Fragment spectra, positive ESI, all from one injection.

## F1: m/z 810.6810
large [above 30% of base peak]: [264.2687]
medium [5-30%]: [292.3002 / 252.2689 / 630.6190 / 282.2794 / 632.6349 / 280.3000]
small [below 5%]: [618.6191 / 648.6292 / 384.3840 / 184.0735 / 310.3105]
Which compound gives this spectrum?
Level 3: HexCer 18:1;O2/24:1 | C48H91NO8 | [M+H]+. Eluted at 62.7 min.
Fragment ions: m/z 252.2689 C17H34N+; m/z 264.2687 C18H34N+; m/z 280.3000 C19H38N+; m/z 282.2794 C18H36NO+; m/z 292.3002 C20H38N+; m/z 618.6191 C41H80NO2+; m/z 630.6190 C42H80NO2+; m/z 632.6349 C42H82NO2+; m/z 648.6292 C42H82NO3+

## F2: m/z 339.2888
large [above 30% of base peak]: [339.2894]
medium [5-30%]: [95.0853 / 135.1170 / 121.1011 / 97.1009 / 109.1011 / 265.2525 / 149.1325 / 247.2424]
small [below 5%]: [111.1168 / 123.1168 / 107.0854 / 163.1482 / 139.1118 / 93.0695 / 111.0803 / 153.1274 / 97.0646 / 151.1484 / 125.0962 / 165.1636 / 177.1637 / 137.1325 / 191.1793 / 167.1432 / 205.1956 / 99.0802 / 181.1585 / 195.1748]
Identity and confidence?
Composition C21H39O3+; not identified further. Possibly formed in the source. Estimated probability 1.00. Eluted at 61.4 min.
Fragment ions: m/z 93.0695 C7H9+; m/z 95.0853 C7H11+; m/z 97.0646 C6H9O+; m/z 97.1009 C7H13+; m/z 99.0802 C6H11O+; m/z 107.0854 C8H11+; m/z 109.1011 C8H13+; m/z 111.0803 C7H11O+; m/z 111.1168 C8H15+; m/z 121.1011 C9H13+; m/z 123.1168 C9H15+; m/z 125.0962 C8H13O+; m/z 135.1170 C10H15+; m/z 137.1325 C10H17+; m/z 139.1118 C9H15O+; m/z 149.1325 C11H17+; m/z 151.1484 C11H19+; m/z 153.1274 C10H17O+; m/z 163.1482 C12H19+; m/z 165.1636 C12H21+; m/z 167.1432 C11H19O+; m/z 177.1637 C13H21+; m/z 181.1585 C12H21O+; m/z 191.1793 C14H23+; m/z 195.1748 C13H23O+; m/z 205.1956 C15H25+; m/z 247.2424 C18H31+ (loss of C3H8O3); m/z 265.2525 C18H33O+ (loss of C3H6O2); m/z 339.2894 C21H39O3+ precursor

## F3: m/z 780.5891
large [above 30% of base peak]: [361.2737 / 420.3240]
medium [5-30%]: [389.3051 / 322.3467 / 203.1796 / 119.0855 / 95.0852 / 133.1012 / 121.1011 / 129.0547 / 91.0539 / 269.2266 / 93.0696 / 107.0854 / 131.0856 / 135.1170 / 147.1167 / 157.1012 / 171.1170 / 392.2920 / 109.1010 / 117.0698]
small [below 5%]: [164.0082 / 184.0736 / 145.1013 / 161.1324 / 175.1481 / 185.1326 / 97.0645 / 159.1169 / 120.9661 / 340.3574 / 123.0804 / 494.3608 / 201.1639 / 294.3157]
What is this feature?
Composition C45H83NO7P+; not identified further. Class: Glycerophospholipids. Estimated probability 1.00. Eluted at 61.6 min.
Fragment ions: m/z 91.0539 C7H7+; m/z 93.0696 C7H9+; m/z 95.0852 C7H11+; m/z 107.0854 C8H11+; m/z 109.1010 C8H13+; m/z 117.0698 C9H9+; m/z 119.0855 C9H11+; m/z 121.1011 C9H13+; m/z 129.0547 C6H9O3+; m/z 131.0856 C10H11+; m/z 133.1012 C10H13+; m/z 135.1170 C10H15+; m/z 145.1013 C11H13+; m/z 147.1167 C11H15+; m/z 157.1012 C12H13+; m/z 161.1324 C12H17+; m/z 171.1170 C13H15+; m/z 184.0736 C5H15NO4P+; m/z 203.1796 C15H23+; m/z 269.2266 C20H29+; m/z 322.3467 C22H44N+; m/z 361.2737 C23H37O3+; m/z 389.3051 C25H41O3+; m/z 392.2920 C20H43NO4P+

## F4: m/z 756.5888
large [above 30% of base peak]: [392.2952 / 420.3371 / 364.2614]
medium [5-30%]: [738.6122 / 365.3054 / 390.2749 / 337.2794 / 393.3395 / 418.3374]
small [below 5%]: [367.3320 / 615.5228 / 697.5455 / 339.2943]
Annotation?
Composition C43H83NO7P+; not identified further. Class: Glycerophospholipids. Estimated probability 0.93. Eluted at 61.7 min.
Fragment ions: m/z 364.2614 C18H39NO4P+; m/z 365.3054 C23H41O3+; m/z 390.2749 C20H41NO4P+; m/z 392.2952 C27H38NO+; m/z 393.3395 C28H43N+•

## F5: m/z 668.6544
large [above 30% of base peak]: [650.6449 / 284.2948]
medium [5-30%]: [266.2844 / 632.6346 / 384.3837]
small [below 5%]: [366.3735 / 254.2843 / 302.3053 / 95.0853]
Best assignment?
Ion C42H86NO4+, likely [M+H]+ of C42H85NO4; structure open. Class: Sphingolipids. Estimated probability 1.00. Eluted at 63.5 min.
Fragment ions: m/z 266.2844 C18H36N+; m/z 284.2948 C18H38NO+; m/z 384.3837 C24H50NO2+; m/z 632.6346 C42H82NO2+ (loss of 2 H2O); m/z 650.6449 C42H84NO3+ (loss of H2O)

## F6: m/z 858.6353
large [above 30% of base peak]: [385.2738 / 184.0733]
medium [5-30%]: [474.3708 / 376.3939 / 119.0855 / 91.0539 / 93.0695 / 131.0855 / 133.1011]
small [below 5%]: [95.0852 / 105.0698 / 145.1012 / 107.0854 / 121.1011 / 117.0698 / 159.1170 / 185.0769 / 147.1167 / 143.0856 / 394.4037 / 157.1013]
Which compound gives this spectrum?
Composition C51H89NO7P+; not identified further. Class: Glycerophospholipids. Estimated probability 0.98. Eluted at 63.0 min.
Fragment ions: m/z 91.0539 C7H7+; m/z 93.0695 C7H9+; m/z 95.0852 C7H11+; m/z 105.0698 C8H9+; m/z 107.0854 C8H11+; m/z 119.0855 C9H11+; m/z 131.0855 C10H11+; m/z 133.1011 C10H13+; m/z 145.1012 C11H13+; m/z 184.0733 C5H15NO4P+; m/z 376.3939 C26H50N+; m/z 385.2738 C25H37O3+

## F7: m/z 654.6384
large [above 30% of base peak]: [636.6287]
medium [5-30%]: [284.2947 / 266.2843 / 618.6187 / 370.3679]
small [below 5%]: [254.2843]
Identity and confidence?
Ion C41H84NO4+, likely [M+H]+ of C41H83NO4; structure open. Class: Sphingolipids. Estimated probability 1.00. Eluted at 62.6 min.
Fragment ions: m/z 266.2843 C18H36N+; m/z 284.2947 C18H38NO+; m/z 370.3679 C23H48NO2+; m/z 618.6187 C41H80NO2+ (loss of 2 H2O); m/z 636.6287 C41H82NO3+ (loss of H2O)

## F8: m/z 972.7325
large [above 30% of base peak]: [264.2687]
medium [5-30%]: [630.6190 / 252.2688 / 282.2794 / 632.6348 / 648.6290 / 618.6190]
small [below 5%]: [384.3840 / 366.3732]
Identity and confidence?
Ion C54H102NO13+, likely [M+H]+ of C54H101NO13; structure open. Class: Sphingolipids. Estimated probability 0.99. Eluted at 61.6 min.
Fragment ions: m/z 252.2688 C17H34N+; m/z 264.2687 C18H34N+; m/z 282.2794 C18H36NO+; m/z 384.3840 C24H50NO2+; m/z 618.6190 C41H80NO2+; m/z 630.6190 C42H80NO2+; m/z 632.6348 C42H82NO2+; m/z 648.6290 C42H82NO3+

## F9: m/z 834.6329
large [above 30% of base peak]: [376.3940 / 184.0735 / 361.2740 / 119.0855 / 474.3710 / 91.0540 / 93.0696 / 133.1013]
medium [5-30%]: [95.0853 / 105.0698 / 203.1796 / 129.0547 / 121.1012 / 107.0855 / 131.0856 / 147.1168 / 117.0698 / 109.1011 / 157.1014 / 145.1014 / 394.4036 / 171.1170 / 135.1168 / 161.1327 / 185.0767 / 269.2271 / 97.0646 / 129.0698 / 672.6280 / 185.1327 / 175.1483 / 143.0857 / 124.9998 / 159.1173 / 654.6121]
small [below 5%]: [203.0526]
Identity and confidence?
Composition C49H89NO7P+; not identified further. Class: Glycerophospholipids. Estimated probability 0.93. Eluted at 63.4 min.
Fragment ions: m/z 91.0540 C7H7+; m/z 93.0696 C7H9+; m/z 95.0853 C7H11+; m/z 97.0646 C6H9O+; m/z 105.0698 C8H9+; m/z 107.0855 C8H11+; m/z 109.1011 C8H13+; m/z 117.0698 C9H9+; m/z 119.0855 C9H11+; m/z 121.1012 C9H13+; m/z 124.9998 C2H6O4P+; m/z 129.0547 C6H9O3+; m/z 129.0698 C10H9+; m/z 131.0856 C10H11+; m/z 133.1013 C10H13+; m/z 135.1168 C10H15+; m/z 143.0857 C11H11+; m/z 145.1014 C11H13+; m/z 147.1168 C11H15+; m/z 157.1014 C12H13+; m/z 159.1173 C12H15+; m/z 161.1327 C12H17+; m/z 171.1170 C13H15+; m/z 175.1483 C13H19+; m/z 184.0735 C5H15NO4P+; m/z 185.1327 C14H17+; m/z 203.1796 C15H23+; m/z 269.2271 C20H29+; m/z 361.2740 C23H37O3+; m/z 376.3940 C26H50N+; m/z 394.4036 C26H52NO+; m/z 474.3710 C26H53NO4P+; m/z 672.6280 C44H82NO3+

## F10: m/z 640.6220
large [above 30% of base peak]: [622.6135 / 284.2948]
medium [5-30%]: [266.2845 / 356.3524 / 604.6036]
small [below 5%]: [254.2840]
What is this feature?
[M+H]+ of Cer 40:0;O3, C40H81NO4; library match, given at the level the spectrum supports. Compound class: ceramide. Eluted at 61.4 min.
Fragment ions: m/z 254.2840 C17H36N+; m/z 266.2845 C18H36N+; m/z 284.2948 C18H38NO+; m/z 356.3524 C22H46NO2+; m/z 604.6036 C40H78NO2+ (loss of 2 H2O); m/z 622.6135 C40H80NO3+ (loss of H2O)

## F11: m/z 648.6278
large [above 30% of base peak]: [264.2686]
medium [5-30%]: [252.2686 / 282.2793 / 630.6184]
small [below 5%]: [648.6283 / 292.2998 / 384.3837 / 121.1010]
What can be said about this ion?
Lipid: Cer 18:1;O2/24:1 (C42H81NO3, [M+H]+). Eluted at 62.8 min.
Fragment ions: m/z 252.2686 C17H34N+; m/z 264.2686 C18H34N+; m/z 282.2793 C18H36NO+; m/z 630.6184 C42H80NO2+ (loss of H2O); m/z 648.6283 C42H82NO3+ precursor

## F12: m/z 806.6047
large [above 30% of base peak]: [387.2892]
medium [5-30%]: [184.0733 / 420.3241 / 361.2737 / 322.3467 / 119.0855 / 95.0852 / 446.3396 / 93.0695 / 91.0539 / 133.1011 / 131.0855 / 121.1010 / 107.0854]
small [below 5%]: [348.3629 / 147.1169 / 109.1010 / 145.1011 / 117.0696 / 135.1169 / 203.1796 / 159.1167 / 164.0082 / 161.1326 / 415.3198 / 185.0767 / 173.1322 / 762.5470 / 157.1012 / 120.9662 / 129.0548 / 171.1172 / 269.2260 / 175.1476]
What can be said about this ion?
Composition C47H85NO7P+; not identified further. Class: Glycerophospholipids. Estimated probability 0.99. Eluted at 61.7 min.
Fragment ions: m/z 91.0539 C7H7+; m/z 93.0695 C7H9+; m/z 95.0852 C7H11+; m/z 107.0854 C8H11+; m/z 109.1010 C8H13+; m/z 119.0855 C9H11+; m/z 121.1010 C9H13+; m/z 131.0855 C10H11+; m/z 133.1011 C10H13+; m/z 147.1169 C11H15+; m/z 184.0733 C5H15NO4P+; m/z 322.3467 C22H44N+; m/z 348.3629 C24H46N+; m/z 361.2737 C23H37O3+; m/z 387.2892 C25H39O3+; m/z 446.3396 C24H49NO4P+

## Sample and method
Organism or sample type: Homo sapiens
Acquired on: LTQ Orbitrap Velos
Preparation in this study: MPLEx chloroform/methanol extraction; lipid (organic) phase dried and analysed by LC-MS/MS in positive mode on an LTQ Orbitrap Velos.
Sample metadata: material: Calu-3 2B4 cells; method: lipidomics, positive mode; treatment: MERS-CoV delta4b mutant infection; time: 0 hours
Study: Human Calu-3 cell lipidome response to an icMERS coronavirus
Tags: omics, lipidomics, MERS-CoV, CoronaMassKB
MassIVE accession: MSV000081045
